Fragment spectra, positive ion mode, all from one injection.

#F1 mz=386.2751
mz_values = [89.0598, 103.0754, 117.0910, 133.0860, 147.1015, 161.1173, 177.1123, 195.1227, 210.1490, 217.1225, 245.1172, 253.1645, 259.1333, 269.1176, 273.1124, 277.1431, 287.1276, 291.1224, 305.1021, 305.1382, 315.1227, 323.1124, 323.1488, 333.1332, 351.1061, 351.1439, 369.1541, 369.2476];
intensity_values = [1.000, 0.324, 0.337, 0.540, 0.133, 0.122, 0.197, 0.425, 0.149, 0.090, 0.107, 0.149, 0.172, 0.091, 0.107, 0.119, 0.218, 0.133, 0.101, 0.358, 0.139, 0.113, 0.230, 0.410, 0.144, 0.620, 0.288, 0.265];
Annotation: Ion C17H40NO8+, likely [M+NH4]+ of C17H36O8; structure open. RT = 4.8 min.
Annotated peaks: m/z 89.0598 C4H9O2+ | m/z 103.0754 C5H11O2+ | m/z 117.0910 C6H13O2+ | m/z 133.0860 C6H13O3+ | m/z 147.1015 C7H15O3+ | m/z 161.1173 C8H17O3+ | m/z 177.1123 C8H17O4+ | m/z 195.1227 C8H19O5+ | m/z 210.1490 C12H20NO2+ | m/z 253.1645 C11H25O6+ | m/z 369.2476 C17H37O8+

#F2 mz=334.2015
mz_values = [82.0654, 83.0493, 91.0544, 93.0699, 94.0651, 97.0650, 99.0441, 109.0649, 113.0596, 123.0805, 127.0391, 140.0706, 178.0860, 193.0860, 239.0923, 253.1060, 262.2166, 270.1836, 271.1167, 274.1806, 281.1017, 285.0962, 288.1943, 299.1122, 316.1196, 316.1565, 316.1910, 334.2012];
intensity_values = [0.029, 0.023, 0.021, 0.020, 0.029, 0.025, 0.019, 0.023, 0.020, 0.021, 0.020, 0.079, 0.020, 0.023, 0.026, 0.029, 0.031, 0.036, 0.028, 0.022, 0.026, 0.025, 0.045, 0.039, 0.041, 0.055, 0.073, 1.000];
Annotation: Composition C19H28NO4+; not identified further. RT = 4.8 min.
Annotated peaks: m/z 82.0654 C5H8N+ | m/z 83.0493 C5H7O+ | m/z 91.0544 C7H7+ | m/z 93.0699 C7H9+ | m/z 94.0651 C6H8N+ | m/z 97.0650 C6H9O+ | m/z 99.0441 C5H7O2+ | m/z 109.0649 C7H9O+ | m/z 113.0596 C6H9O2+ | m/z 127.0391 C6H7O3+ | m/z 140.0706 C7H10NO2+ | m/z 178.0860 C10H12NO2+ | m/z 193.0860 C11H13O3+ | m/z 262.2166 C17H28NO+ | m/z 274.1806 C17H24NO2+ | m/z 316.1910 C19H26NO3+ | m/z 334.2012 precursor

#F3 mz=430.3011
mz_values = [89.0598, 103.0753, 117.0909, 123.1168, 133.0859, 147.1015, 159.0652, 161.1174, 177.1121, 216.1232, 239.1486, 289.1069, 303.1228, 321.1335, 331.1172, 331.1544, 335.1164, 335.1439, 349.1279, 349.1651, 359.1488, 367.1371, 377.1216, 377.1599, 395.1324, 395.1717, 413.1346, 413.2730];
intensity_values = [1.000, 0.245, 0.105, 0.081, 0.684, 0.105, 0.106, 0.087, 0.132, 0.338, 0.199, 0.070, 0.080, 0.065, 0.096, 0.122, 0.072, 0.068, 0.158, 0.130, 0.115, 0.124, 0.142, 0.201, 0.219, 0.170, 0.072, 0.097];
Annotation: Composition C19H44NO9+; not identified further. Class: Organooxygen compounds. RT = 5.0 min.
Annotated peaks: m/z 89.0598 C4H9O2+ | m/z 103.0753 C5H11O2+ | m/z 117.0909 C6H13O2+ | m/z 123.1168 C9H15+ | m/z 133.0859 C6H13O3+ | m/z 147.1015 C7H15O3+ | m/z 159.0652 C7H11O4+ | m/z 161.1174 C8H17O3+ | m/z 177.1121 C8H17O4+ | m/z 216.1232 C10H18NO4+ | m/z 239.1486 C10H23O6+

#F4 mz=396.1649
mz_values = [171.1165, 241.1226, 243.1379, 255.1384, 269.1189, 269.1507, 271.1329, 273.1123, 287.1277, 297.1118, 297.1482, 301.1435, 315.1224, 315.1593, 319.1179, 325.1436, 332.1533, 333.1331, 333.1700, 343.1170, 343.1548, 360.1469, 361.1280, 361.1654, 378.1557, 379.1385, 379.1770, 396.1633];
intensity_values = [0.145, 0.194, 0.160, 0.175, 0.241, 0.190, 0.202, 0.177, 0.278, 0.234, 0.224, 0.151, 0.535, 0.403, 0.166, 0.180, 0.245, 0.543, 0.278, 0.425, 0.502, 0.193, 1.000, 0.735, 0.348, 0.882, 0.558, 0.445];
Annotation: Composition C19H26NO8+; not identified further. RT = 5.0 min.
Annotated peaks: m/z 171.1165 C13H15+ | m/z 241.1226 C16H17O2+ | m/z 243.1379 C16H19O2+ | m/z 255.1384 C17H19O2+ | m/z 271.1329 C17H19O3+ | m/z 273.1123 C16H17O4+ | m/z 287.1277 C17H19O4+ | m/z 297.1118 C18H17O4+ | m/z 301.1435 C18H21O4+ | m/z 315.1224 C18H19O5+ | m/z 319.1179 C17H19O6+ | m/z 333.1331 C18H21O6+ | m/z 343.1170 C19H19O6+ | m/z 361.1280 C19H21O7+ | m/z 378.1557 C19H24NO7+ | m/z 379.1385 C19H23O8+ | m/z 396.1633 precursor

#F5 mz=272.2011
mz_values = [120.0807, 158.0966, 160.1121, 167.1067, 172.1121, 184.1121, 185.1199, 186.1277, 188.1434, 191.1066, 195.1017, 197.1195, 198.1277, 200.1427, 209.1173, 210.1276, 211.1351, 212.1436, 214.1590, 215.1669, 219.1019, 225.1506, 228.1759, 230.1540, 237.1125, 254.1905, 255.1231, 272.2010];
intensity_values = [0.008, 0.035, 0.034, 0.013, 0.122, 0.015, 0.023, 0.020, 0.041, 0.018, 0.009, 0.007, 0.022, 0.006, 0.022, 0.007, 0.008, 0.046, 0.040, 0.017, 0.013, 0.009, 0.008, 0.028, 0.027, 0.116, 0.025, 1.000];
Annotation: Ion C18H26NO+, likely [M+H]+ of C18H25NO; structure open. RT = 5.1 min.
Annotated peaks: m/z 120.0807 C8H10N+ | m/z 158.0966 C11H12N+ | m/z 160.1121 C11H14N+ | m/z 172.1121 C12H14N+ | m/z 184.1121 C13H14N+ | m/z 185.1199 C13H15N+• | m/z 186.1277 C13H16N+ | m/z 188.1434 C13H18N+ | m/z 198.1277 C14H16N+ | m/z 200.1427 C14H18N+ | m/z 210.1276 C15H16N+ | m/z 212.1436 C15H18N+ | m/z 214.1590 C15H20N+ | m/z 215.1669 C15H21N+• | m/z 230.1540 C15H20NO+ | m/z 254.1905 C18H24N+ | m/z 272.2010 precursor

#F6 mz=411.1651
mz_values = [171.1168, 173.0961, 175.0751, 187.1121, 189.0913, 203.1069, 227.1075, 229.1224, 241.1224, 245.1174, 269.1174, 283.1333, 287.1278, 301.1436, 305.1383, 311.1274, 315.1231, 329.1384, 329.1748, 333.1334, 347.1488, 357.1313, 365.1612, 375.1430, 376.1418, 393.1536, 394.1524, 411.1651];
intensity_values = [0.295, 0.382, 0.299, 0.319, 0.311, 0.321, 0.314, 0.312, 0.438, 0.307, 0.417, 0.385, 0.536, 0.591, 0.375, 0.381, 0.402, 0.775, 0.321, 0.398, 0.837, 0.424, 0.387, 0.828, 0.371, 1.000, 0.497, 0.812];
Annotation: Composition C20H27O9+; not identified further. RT = 5.2 min.
Annotated peaks: m/z 171.1168 C13H15+ | m/z 173.0961 C12H13O+ | m/z 175.0751 C11H11O2+ | m/z 187.1121 C13H15O+ | m/z 189.0913 C12H13O2+ | m/z 203.1069 C13H15O2+ | m/z 227.1075 C15H15O2+ | m/z 229.1224 C15H17O2+ | m/z 241.1224 C16H17O2+ | m/z 245.1174 C15H17O3+ | m/z 269.1174 C17H17O3+ | m/z 283.1333 C18H19O3+ | m/z 287.1278 C17H19O4+ | m/z 301.1436 C18H21O4+ | m/z 305.1383 C17H21O5+ | m/z 311.1274 C19H19O4+ | m/z 315.1231 C18H19O5+ | m/z 329.1384 C19H21O5+ | m/z 333.1334 C18H21O6+ | m/z 347.1488 C19H23O6+ | m/z 375.1430 C20H23O7+ | m/z 393.1536 C20H25O8+ | m/z 411.1651 precursor

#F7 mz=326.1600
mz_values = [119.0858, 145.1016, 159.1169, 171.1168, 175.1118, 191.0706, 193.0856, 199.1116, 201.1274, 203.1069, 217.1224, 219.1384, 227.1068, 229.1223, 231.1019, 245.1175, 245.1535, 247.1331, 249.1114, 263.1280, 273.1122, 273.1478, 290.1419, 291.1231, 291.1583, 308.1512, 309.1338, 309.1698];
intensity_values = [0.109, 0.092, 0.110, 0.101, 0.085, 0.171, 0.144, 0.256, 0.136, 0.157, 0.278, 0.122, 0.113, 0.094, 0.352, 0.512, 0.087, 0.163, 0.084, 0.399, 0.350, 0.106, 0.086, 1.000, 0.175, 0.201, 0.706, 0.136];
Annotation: Ion C16H24NO6+, likely [M+NH4]+ of C16H20O6; structure open. RT = 5.2 min.
Annotated peaks: m/z 119.0858 C9H11+ | m/z 145.1016 C11H13+ | m/z 159.1169 C12H15+ | m/z 171.1168 C13H15+ | m/z 175.1118 C12H15O+ | m/z 191.0706 C11H11O3+ | m/z 193.0856 C11H13O3+ | m/z 199.1116 C14H15O+ | m/z 201.1274 C14H17O+ | m/z 203.1069 C13H15O2+ | m/z 217.1224 C14H17O2+ | m/z 219.1384 C14H19O2+ | m/z 227.1068 C15H15O2+ | m/z 229.1223 C15H17O2+ | m/z 231.1019 C14H15O3+ | m/z 245.1175 C15H17O3+ | m/z 247.1331 C15H19O3+ | m/z 249.1114 C14H17O4+ | m/z 263.1280 C15H19O4+ | m/z 273.1122 C16H17O4+ | m/z 291.1231 C16H19O5+ | m/z 309.1338 C16H21O6+

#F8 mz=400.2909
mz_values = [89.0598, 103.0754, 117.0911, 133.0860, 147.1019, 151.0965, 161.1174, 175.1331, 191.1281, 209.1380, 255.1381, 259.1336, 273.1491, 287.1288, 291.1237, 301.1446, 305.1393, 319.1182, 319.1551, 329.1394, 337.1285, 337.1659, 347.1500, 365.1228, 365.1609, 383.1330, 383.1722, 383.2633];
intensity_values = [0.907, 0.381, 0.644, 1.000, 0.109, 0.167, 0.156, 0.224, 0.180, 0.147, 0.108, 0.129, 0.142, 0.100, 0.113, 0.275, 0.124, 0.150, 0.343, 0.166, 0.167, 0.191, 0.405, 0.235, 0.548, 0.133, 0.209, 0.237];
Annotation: Ion C18H42NO8+, likely [M+NH4]+ of C18H38O8; structure open. RT = 5.3 min.
Annotated peaks: m/z 89.0598 C4H9O2+ | m/z 103.0754 C5H11O2+ | m/z 117.0911 C6H13O2+ | m/z 133.0860 C6H13O3+ | m/z 147.1019 C7H15O3+ | m/z 151.0965 C6H15O4+ | m/z 161.1174 C8H17O3+ | m/z 175.1331 C9H19O3+ | m/z 191.1281 C9H19O4+ | m/z 209.1380 C9H21O5+ | m/z 383.2633 C18H39O8+
Structure candidates for C18H38O8 [M+NH4]+, most likely first: CC(CO)OCC(C)OCC(C)OCC(C)OCCOCCOCCO (in silico), p=6% | OCCCOCCCOCCCOCCCOCCOCCOCCO (in silico), p=4% | not listed, p=90%

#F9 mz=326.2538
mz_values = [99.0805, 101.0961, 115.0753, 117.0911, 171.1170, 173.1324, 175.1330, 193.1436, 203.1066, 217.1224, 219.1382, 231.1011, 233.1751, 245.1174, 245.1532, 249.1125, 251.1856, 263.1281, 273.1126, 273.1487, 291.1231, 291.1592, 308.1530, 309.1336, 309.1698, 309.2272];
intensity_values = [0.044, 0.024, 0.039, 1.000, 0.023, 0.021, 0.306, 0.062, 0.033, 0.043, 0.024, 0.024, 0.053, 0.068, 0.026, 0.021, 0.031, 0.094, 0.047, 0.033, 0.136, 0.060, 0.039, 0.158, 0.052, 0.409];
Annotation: Ion C15H36NO6+, likely [M+NH4]+ of C15H32O6; structure open. Class: Organooxygen compounds. RT = 5.5 min.
Annotated peaks: m/z 99.0805 C6H11O+ | m/z 117.0911 C6H13O2+ | m/z 175.1330 C9H19O3+ | m/z 193.1436 C9H21O4+ | m/z 233.1751 C12H25O4+ | m/z 309.2272 C15H33O6+

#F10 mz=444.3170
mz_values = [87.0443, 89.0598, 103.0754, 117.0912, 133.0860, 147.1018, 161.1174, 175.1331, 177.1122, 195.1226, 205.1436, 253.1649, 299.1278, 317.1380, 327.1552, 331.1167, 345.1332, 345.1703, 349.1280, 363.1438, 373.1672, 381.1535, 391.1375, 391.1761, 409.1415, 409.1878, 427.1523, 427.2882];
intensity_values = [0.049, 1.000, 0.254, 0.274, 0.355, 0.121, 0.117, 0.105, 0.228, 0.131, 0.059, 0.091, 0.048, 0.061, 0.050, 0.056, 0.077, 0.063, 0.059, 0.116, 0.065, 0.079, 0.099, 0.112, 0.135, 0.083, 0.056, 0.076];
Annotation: Ion C20H46NO9+, likely [M+NH4]+ of C20H42O9; structure open. Class: Organooxygen compounds. RT = 5.5 min.
Annotated peaks: m/z 87.0443 C4H7O2+ | m/z 89.0598 C4H9O2+ | m/z 103.0754 C5H11O2+ | m/z 117.0912 C6H13O2+ | m/z 133.0860 C6H13O3+ | m/z 147.1018 C7H15O3+ | m/z 161.1174 C8H17O3+ | m/z 175.1331 C9H19O3+ | m/z 177.1122 C8H17O4+ | m/z 195.1226 C8H19O5+ | m/z 205.1436 C10H21O4+ | m/z 253.1649 C11H25O6+

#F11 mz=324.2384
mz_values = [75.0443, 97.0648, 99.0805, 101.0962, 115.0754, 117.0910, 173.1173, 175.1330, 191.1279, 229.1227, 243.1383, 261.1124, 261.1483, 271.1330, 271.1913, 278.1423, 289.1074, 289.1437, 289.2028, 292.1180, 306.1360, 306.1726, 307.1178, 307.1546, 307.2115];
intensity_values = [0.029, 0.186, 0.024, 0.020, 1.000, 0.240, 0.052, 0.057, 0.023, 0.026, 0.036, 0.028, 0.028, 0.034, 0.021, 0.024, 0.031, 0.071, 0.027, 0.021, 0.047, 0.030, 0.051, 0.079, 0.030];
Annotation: Ion C15H34NO6+, likely [M+NH4]+ of C15H30O6; structure open. RT = 5.5 min.
Annotated peaks: m/z 97.0648 C6H9O+ | m/z 115.0754 C6H11O2+ | m/z 117.0910 C6H13O2+ | m/z 173.1173 C9H17O3+ | m/z 175.1330 C9H19O3+

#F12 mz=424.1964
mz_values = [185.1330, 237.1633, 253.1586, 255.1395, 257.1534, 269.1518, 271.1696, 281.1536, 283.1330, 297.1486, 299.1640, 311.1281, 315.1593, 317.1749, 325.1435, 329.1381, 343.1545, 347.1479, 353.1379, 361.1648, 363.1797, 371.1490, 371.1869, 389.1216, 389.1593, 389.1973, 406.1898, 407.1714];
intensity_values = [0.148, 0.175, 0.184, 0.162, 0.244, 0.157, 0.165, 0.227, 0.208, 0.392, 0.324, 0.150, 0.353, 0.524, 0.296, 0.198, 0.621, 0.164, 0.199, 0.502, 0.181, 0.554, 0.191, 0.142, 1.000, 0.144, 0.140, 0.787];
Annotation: Composition C21H30NO8+; not identified further. RT = 5.6 min.
Annotated peaks: m/z 185.1330 C14H17+ | m/z 237.1633 C18H21+ | m/z 253.1586 C18H21O+ | m/z 257.1534 C17H21O2+ | m/z 271.1696 C18H23O2+ | m/z 281.1536 C19H21O2+ | m/z 283.1330 C18H19O3+ | m/z 297.1486 C19H21O3+ | m/z 299.1640 C19H23O3+ | m/z 311.1281 C19H19O4+ | m/z 315.1593 C19H23O4+ | m/z 317.1749 C19H25O4+ | m/z 325.1435 C20H21O4+ | m/z 329.1381 C19H21O5+ | m/z 343.1545 C20H23O5+ | m/z 353.1379 C21H21O5+ | m/z 361.1648 C20H25O6+ | m/z 363.1797 C20H27O6+ | m/z 371.1490 C21H23O6+ | m/z 389.1593 C21H25O7+ | m/z 407.1714 C21H27O8+

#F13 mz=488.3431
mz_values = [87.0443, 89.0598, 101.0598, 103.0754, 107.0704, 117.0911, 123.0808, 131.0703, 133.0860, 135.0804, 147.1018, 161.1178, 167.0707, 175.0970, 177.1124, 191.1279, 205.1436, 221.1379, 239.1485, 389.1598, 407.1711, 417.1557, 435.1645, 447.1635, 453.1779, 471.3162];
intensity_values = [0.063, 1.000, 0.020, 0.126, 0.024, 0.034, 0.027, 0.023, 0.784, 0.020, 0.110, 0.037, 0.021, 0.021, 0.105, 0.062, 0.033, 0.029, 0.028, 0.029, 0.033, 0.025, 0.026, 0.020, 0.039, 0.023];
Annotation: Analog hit: undecaethylene glycol | OCCOCCOCCOCCOCCOCCOCCOCCOCCOCCOCCO | [M+NH4]+ | delta -31.9898 | -O2. Ion C22H50NO10+, neutral C22H46O10. The scaffold is a hypothesis. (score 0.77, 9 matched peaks). RT = 5.7 min.
Annotated peaks: m/z 87.0443 C4H7O2+ | m/z 89.0598 C4H9O2+ | m/z 131.0703 C6H11O3+ | m/z 133.0860 C6H13O3+ | m/z 175.0970 C8H15O4+ | m/z 177.1124 C8H17O4+ | m/z 221.1379 C10H21O5+ | m/z 239.1485 C10H23O6+ | m/z 471.3162 C22H47O10+

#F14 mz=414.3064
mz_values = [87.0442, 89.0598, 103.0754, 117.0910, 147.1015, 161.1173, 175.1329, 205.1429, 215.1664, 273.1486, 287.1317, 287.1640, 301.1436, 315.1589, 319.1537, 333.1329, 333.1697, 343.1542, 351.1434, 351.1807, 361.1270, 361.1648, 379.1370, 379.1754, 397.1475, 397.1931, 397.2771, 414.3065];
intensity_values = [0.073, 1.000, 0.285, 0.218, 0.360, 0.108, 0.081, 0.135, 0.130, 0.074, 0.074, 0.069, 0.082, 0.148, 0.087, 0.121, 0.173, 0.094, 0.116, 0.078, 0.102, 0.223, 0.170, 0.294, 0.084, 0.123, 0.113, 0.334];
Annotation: Ion C19H44NO8+, likely [M+NH4]+ of C19H40O8; structure open. Class: Organooxygen compounds. RT = 5.9 min.
Annotated peaks: m/z 87.0442 C4H7O2+ | m/z 89.0598 C4H9O2+ | m/z 103.0754 C5H11O2+ | m/z 117.0910 C6H13O2+ | m/z 147.1015 C7H15O3+ | m/z 161.1173 C8H17O3+ | m/z 175.1329 C9H19O3+ | m/z 205.1429 C10H21O4+ | m/z 215.1664 C15H21N+• | m/z 414.3065 precursor
Structure candidates for C19H40O8 [M+NH4]+, most likely first: OCCCOCCCOCCCOCCCOCCCOCCOCCO (in silico), p=10% | not listed, p=90%

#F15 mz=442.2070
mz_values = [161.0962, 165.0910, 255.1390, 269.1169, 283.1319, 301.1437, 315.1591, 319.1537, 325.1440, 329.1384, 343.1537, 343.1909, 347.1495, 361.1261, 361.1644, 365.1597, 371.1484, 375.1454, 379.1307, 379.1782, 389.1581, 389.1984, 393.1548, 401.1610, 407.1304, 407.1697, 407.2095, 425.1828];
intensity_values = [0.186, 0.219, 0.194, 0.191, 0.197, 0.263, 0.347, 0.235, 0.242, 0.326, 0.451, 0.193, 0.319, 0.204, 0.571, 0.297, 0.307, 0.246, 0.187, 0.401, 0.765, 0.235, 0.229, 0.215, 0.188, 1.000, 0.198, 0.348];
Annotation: Ion C21H32NO9+, likely [M+NH4]+ of C21H28O9; structure open. RT = 5.9 min.
Annotated peaks: m/z 161.0962 C11H13O+ | m/z 165.0910 C10H13O2+ | m/z 301.1437 C18H21O4+ | m/z 315.1591 C19H23O4+ | m/z 319.1537 C18H23O5+ | m/z 325.1440 C20H21O4+ | m/z 329.1384 C19H21O5+ | m/z 343.1537 C20H23O5+ | m/z 347.1495 C19H23O6+ | m/z 361.1644 C20H25O6+ | m/z 365.1597 C19H25O7+ | m/z 371.1484 C21H23O6+ | m/z 393.1548 C20H25O8+ | m/z 407.1697 C21H27O8+

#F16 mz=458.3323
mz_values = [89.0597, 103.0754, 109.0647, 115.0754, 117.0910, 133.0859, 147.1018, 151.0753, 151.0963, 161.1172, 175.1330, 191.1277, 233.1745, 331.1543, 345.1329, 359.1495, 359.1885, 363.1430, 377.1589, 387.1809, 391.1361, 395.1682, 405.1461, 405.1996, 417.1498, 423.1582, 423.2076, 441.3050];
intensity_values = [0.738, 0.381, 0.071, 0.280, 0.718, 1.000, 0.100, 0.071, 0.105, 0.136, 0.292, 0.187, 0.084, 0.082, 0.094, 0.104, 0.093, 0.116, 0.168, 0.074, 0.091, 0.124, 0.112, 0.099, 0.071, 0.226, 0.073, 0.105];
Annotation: Ion C21H48NO9+, likely [M+NH4]+ of C21H44O9; structure open. RT = 6.0 min.
Annotated peaks: m/z 89.0597 C4H9O2+ | m/z 103.0754 C5H11O2+ | m/z 109.0647 C7H9O+ | m/z 115.0754 C6H11O2+ | m/z 117.0910 C6H13O2+ | m/z 133.0859 C6H13O3+ | m/z 147.1018 C7H15O3+ | m/z 151.0753 C9H11O2+ | m/z 151.0963 C6H15O4+ | m/z 161.1172 C8H17O3+ | m/z 175.1330 C9H19O3+ | m/z 191.1277 C9H19O4+ | m/z 233.1745 C12H25O4+ | m/z 441.3050 C21H45O9+

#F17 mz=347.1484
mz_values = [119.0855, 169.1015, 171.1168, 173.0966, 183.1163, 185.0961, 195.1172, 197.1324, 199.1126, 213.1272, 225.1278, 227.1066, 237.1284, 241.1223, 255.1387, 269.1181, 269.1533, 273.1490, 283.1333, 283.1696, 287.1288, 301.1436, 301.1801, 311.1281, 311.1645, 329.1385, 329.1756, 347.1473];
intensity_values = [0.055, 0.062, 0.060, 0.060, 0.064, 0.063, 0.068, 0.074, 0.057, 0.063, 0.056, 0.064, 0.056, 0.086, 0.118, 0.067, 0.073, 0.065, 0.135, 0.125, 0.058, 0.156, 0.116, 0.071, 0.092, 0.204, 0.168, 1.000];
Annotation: Composition C19H23O6+; not identified further. RT = 6.3 min.
Annotated peaks: m/z 119.0855 C9H11+ | m/z 169.1015 C13H13+ | m/z 171.1168 C13H15+ | m/z 173.0966 C12H13O+ | m/z 183.1163 C14H15+ | m/z 185.0961 C13H13O+ | m/z 195.1172 C15H15+ | m/z 197.1324 C15H17+ | m/z 199.1126 C14H15O+ | m/z 213.1272 C15H17O+ | m/z 225.1278 C16H17O+ | m/z 227.1066 C15H15O2+ | m/z 237.1284 C17H17O+ | m/z 241.1223 C16H17O2+ | m/z 255.1387 C17H19O2+ | m/z 269.1181 C17H17O3+ | m/z 269.1533 C18H21O2+ | m/z 273.1490 C17H21O3+ | m/z 283.1333 C18H19O3+ | m/z 287.1288 C17H19O4+ | m/z 301.1436 C18H21O4+ | m/z 311.1281 C19H19O4+ | m/z 329.1385 C19H21O5+ | m/z 347.1473 precursor

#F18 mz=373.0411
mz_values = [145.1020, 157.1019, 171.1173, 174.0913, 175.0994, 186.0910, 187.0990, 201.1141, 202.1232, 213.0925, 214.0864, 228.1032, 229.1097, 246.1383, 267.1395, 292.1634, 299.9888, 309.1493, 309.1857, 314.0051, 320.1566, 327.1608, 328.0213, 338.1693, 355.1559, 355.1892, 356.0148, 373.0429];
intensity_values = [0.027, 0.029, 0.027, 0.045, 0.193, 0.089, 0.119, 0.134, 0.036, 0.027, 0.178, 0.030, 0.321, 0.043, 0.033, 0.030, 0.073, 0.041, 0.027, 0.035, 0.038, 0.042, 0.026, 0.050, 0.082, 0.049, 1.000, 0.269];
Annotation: Not annotated. RT = 6.4 min

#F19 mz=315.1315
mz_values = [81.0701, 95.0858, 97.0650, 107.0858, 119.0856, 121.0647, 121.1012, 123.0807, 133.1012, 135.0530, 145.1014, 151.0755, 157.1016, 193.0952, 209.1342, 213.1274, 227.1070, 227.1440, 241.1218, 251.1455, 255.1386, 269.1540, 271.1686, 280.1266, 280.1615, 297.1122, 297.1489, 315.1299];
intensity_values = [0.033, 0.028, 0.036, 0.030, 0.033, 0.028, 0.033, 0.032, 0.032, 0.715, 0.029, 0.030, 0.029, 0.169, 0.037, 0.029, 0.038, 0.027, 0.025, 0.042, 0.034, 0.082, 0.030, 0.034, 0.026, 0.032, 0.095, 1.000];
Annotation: Unassigned. RT = 6.4 min

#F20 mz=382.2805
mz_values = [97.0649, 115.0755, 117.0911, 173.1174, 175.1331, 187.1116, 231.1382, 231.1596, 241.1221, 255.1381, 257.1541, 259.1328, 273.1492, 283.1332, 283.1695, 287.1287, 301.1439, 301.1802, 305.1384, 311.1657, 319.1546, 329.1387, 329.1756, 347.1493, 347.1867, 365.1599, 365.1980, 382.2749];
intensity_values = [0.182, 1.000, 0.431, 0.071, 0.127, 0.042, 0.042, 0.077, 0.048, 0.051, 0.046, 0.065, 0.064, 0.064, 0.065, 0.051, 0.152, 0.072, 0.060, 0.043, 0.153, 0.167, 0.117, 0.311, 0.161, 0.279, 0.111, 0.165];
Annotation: Ion C18H40NO7+, likely [M+NH4]+ of C18H36O7; structure open. RT = 6.5 min.
Annotated peaks: m/z 97.0649 C6H9O+ | m/z 115.0755 C6H11O2+ | m/z 117.0911 C6H13O2+ | m/z 173.1174 C9H17O3+ | m/z 175.1331 C9H19O3+ | m/z 187.1116 C13H15O+

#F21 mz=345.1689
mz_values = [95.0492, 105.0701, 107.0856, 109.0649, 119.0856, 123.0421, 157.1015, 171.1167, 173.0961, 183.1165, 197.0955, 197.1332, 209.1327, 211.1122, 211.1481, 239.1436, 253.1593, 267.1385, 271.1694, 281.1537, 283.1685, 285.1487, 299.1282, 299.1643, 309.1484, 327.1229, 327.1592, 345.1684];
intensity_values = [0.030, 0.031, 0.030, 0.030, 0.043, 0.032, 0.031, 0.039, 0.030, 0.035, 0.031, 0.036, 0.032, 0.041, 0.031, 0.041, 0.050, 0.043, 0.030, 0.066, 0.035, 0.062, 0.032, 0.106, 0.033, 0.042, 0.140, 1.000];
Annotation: Composition C20H25O5+; not identified further. RT = 6.8 min.
Annotated peaks: m/z 95.0492 C6H7O+ | m/z 105.0701 C8H9+ | m/z 107.0856 C8H11+ | m/z 109.0649 C7H9O+ | m/z 119.0856 C9H11+ | m/z 157.1015 C12H13+ | m/z 171.1167 C13H15+ | m/z 173.0961 C12H13O+ | m/z 183.1165 C14H15+ | m/z 197.0955 C14H13O+ | m/z 197.1332 C15H17+ | m/z 209.1327 C16H17+ | m/z 211.1122 C15H15O+ | m/z 211.1481 C16H19+ | m/z 239.1436 C17H19O+ | m/z 253.1593 C18H21O+ | m/z 267.1385 C18H19O2+ | m/z 271.1694 C18H23O2+ | m/z 281.1537 C19H21O2+ | m/z 283.1685 C19H23O2+ | m/z 285.1487 C18H21O3+ | m/z 299.1282 C18H19O4+ | m/z 299.1643 C19H23O3+ | m/z 309.1484 C20H21O3+ | m/z 327.1592 C20H23O4+ | m/z 345.1684 precursor

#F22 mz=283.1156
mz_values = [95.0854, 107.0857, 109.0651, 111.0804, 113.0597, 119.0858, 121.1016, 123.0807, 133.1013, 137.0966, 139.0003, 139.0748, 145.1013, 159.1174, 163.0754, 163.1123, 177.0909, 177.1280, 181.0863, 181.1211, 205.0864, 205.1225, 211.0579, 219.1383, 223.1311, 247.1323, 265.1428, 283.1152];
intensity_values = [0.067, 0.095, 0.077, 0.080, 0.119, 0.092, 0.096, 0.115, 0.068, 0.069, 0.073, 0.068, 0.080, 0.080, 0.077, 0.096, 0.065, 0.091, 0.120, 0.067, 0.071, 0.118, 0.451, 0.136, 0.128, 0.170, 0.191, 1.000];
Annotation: Ion C12H20NaO6+, likely [M+Na]+ of C12H20O6; structure open. RT = 6.8 min.
Annotated peaks: m/z 95.0854 C7H11+ | m/z 107.0857 C8H11+ | m/z 109.0651 C7H9O+ | m/z 111.0804 C7H11O+ | m/z 113.0597 C6H9O2+ | m/z 119.0858 C9H11+ | m/z 121.1016 C9H13+ | m/z 133.1013 C10H13+ | m/z 137.0966 C9H13O+ | m/z 139.0003 C4H4NaO4+ | m/z 139.0748 C8H11O2+ | m/z 145.1013 C11H13+ | m/z 163.0754 C10H11O2+ | m/z 163.1123 C11H15O+ | m/z 177.0909 C11H13O2+ | m/z 181.0863 C10H13O3+ | m/z 205.0864 C12H13O3+ | m/z 211.0579 C8H12NaO5+ | m/z 283.1152 precursor
Structure candidates for C12H20O6 [M+Na]+, most likely first: bis(1-methoxypropan-2-yl) (Z)-but-2-enedioate, COCC(C)OC(=O)C=CC(=O)OC(C)COC, p=9% | bis(1-hydroxybutyl) (Z)-but-2-enedioate, CCCC(O)OC(=O)C=CC(=O)OC(O)CCC, p=4% | not listed, p=87%

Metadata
Source given for the study: environmental samples
Instrument: Q Exactive
Study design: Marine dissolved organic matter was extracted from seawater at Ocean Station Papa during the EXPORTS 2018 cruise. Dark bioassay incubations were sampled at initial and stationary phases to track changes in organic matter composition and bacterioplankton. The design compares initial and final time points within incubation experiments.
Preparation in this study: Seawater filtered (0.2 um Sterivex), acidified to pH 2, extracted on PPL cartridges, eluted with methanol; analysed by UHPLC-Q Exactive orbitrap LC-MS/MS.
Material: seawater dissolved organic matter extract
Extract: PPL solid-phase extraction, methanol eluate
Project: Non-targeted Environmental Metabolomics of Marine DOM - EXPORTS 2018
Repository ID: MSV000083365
